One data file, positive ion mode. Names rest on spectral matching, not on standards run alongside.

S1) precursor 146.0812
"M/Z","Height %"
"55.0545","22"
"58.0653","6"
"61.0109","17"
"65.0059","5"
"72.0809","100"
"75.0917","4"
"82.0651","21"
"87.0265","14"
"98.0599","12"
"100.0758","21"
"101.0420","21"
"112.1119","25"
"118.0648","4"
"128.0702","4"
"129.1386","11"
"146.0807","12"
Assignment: Likely formula C6H11NO3 ([M+H]+, ion C6H12NO3+). Likely class: Carboxylic acids and derivatives. (p = 0.96). Observed at 7.2 min. CE 30.
Annotated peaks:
  55.0545 C4H7+ (loss of C2H5NO3)
  58.0653 C3H8N+ (loss of C3H4O3)
  72.0809 C4H10N+ (loss of C2H2O3)
  82.0651 C5H8N+ (loss of CH2O2 + H2O)
  98.0599 C5H8NO+ (loss of CH4O2)
  100.0758 C5H10NO+ (loss of CH2O2)
  146.0807 precursor
Candidates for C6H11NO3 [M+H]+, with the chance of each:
  3-amino-4-methyl-2-oxopentanoic acid, CC(C)C(N)C(=O)C(=O)O, p=0.10
  O=C(O)C1CCC(O)CN1, p=0.04
  not listed, p=0.86

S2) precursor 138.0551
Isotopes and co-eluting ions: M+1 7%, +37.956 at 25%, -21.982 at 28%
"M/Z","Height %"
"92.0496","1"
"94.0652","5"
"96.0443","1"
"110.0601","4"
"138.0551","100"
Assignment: Ion formula C7H8NO2+; adduct and structure open. Likely class: Pyridines and derivatives. (p = 1.00). Observed at 7.3 min. CE 30.
Annotated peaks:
  92.0496 C6H6N+ (loss of CH2O2)
  94.0652 C6H8N+ (loss of CO2)
  96.0443 C5H6NO+ (loss of C2H2O)
  110.0601 C6H8NO+ (loss of CO)
  138.0551 precursor

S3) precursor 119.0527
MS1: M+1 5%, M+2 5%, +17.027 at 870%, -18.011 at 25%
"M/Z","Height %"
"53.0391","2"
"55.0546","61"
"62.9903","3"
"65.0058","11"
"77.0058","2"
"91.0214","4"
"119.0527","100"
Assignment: Ion formula C5H11OS+; adduct and structure open. (p = 1.00). Observed at 7.3 min. CE 30.
Annotated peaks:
  55.0546 C4H7+ (loss of CH4OS)
  62.9903 CH3OS+ (loss of C4H8)
  65.0058 CH5OS+ (loss of C4H6)
  91.0214 C3H7OS+ (loss of C2H4)
  119.0527 precursor

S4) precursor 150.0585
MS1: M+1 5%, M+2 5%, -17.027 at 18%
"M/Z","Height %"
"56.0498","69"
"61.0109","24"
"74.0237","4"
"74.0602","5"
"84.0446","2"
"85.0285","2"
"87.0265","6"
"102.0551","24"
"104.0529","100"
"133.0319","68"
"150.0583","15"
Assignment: Neutral formula C5H11NO2S ([M+H]+); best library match Methionine, SMILES CSCCC(N)C(=O)O. Observed at 7.3 min. CE 30.
Annotated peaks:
  56.0498 C3H6N+ (loss of C2H6O2S)
  61.0109 C2H5S+ (loss of C3H7NO2)
  74.0237 C2H4NO2+ (loss of C3H8S)
  74.0602 C3H8NO+ (loss of C2H4OS)
  84.0446 C4H6NO+ (loss of CH6OS)
  85.0285 C4H5O2+ (loss of CH7NS)
  87.0265 C4H7S+ (loss of CH5NO2)
  102.0551 C4H8NO2+ (loss of CH4S)
  104.0529 C4H10NS+ (loss of CH2O2)
  133.0319 C5H9O2S+ (loss of NH3)
  150.0583 precursor

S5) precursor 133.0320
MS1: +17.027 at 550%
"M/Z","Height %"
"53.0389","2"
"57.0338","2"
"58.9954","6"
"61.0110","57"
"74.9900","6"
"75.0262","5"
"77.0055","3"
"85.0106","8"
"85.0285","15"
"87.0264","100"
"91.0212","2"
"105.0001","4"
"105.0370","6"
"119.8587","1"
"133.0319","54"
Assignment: Ion formula C5H9O2S+; adduct and structure open. Likely class: Lactones. (p = 1.00). Observed at 7.3 min. CE 30.
Annotated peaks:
  58.9954 C2H3S+ (loss of C3H6O2)
  61.0110 C2H5S+ (loss of C3H4O2)
  74.9900 C2H3OS+ (loss of C3H6O)
  75.0262 C3H7S+ (loss of C2H2O2)
  85.0106 C4H5S+ (loss of CH4O2)
  85.0285 C4H5O2+ (loss of CH4S)
  87.0264 C4H7S+ (loss of CH2O2)
  105.0370 C4H9OS+ (loss of CO)
  133.0319 precursor

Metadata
Sample origin: Arabidopsis thaliana
MS platform: Thermo Q Exactive HF hybrid Orbitrap
This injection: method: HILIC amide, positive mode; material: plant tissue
Dataset: Arabidopsis Nit1 knockout metabolomics
Accession: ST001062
